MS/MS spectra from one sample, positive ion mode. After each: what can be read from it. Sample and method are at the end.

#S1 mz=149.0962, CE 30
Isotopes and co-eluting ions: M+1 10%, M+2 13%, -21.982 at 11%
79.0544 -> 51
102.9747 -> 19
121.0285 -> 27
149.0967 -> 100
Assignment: Ion formula C10H13O+; adduct and structure open. (p = 0.96). Elutes at 16.0 min.
Annotated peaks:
79.0544 C6H7+
149.0967 C10H13O+ precursor
Structure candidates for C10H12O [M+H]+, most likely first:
Isobutyrophenone, CC(C)C(=O)c1ccccc1, p=0.28
deca-2,5,7,9-tetraen-4-one, C=CC=CC=CC(=O)C=CC, p=0.03
not listed, p=0.69

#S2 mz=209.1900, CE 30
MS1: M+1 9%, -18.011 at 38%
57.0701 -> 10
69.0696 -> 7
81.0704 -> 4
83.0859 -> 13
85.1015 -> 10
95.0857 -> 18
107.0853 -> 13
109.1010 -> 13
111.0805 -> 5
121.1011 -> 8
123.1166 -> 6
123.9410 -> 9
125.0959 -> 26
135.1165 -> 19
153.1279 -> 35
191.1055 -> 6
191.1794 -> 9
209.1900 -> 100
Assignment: Ion formula C14H25O+; adduct and structure open. (p = 1.00). Elutes at 16.0 min.
Annotated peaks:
57.0701 C4H9+
69.0696 C5H9+
81.0704 C6H9+
83.0859 C6H11+
85.1015 C6H13+
95.0857 C7H11+
107.0853 C8H11+
109.1010 C8H13+
111.0805 C7H11O+
121.1011 C9H13+
123.1166 C9H15+
125.0959 C8H13O+
135.1165 C10H15+
153.1279 C10H17O+
191.1794 C14H23+
209.1900 C14H25O+ precursor
Structure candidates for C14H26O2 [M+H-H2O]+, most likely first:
2,4,7,9-Tetramethyl-5-decyne-4,7-diol, CC(C)CC(C)(O)C#CC(C)(O)CC(C)C, p=0.30
not listed, p=0.70

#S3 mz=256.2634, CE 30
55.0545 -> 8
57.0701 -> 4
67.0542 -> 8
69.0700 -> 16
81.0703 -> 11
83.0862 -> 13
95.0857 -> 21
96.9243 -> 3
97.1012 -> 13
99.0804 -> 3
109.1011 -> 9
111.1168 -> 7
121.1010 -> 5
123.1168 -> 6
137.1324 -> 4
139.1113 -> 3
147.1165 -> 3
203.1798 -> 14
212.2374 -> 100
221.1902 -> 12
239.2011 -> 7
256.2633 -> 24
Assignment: Ion formula C16H34NO+; adduct and structure open. (p = 0.99). Elutes at 16.1 min.
Annotated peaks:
55.0545 C4H7+
57.0701 C4H9+
67.0542 C5H7+
69.0700 C5H9+
81.0703 C6H9+
83.0862 C6H11+
95.0857 C7H11+
97.1012 C7H13+
109.1011 C8H13+
111.1168 C8H15+
121.1010 C9H13+
123.1168 C9H15+
212.2374 C14H30N+
256.2633 C16H34NO+ precursor

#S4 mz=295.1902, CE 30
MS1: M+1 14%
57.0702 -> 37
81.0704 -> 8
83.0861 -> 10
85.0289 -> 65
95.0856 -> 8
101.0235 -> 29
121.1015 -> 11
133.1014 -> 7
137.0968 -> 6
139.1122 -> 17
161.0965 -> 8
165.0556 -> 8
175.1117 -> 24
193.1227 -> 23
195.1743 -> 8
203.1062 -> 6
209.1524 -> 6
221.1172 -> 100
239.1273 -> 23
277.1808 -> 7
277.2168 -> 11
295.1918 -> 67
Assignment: C17H27O4+; most likely C17H26O4 as [M+H]+. No structure assigned. (p = 0.87). Elutes at 16.1 min.
Annotated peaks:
57.0702 C4H9+
81.0704 C6H9+
83.0861 C6H11+
85.0289 C4H5O2+
95.0856 C7H11+
101.0235 C4H5O3+
121.1015 C9H13+
133.1014 C10H13+
137.0968 C9H13O+
139.1122 C9H15O+
161.0965 C11H13O+
165.0556 C9H9O3+
175.1117 C12H15O+
193.1227 C12H17O2+
195.1743 C13H23O+
221.1172 C13H17O3+
239.1273 C13H19O4+
277.1808 C17H25O3+
295.1918 C17H27O4+ precursor

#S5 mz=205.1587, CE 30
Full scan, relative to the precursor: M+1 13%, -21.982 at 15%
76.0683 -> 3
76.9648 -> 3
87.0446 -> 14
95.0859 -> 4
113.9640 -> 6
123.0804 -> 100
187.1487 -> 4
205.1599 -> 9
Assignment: Ion formula C14H21O+; adduct and structure open. (p = 0.95). Elutes at 16.2 min.
Annotated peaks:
95.0859 C7H11+
123.0804 C8H11O+
187.1487 C14H19+
205.1599 C14H21O+ precursor
Structure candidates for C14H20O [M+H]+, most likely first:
Cyclomenol, Cc1cc(C)c(C2CCCCC2)c(O)c1, p=0.17
not listed, p=0.83

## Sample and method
Mass spectrometer: Thermo Q Exactive Orbitrap
Run type: pooled QC
This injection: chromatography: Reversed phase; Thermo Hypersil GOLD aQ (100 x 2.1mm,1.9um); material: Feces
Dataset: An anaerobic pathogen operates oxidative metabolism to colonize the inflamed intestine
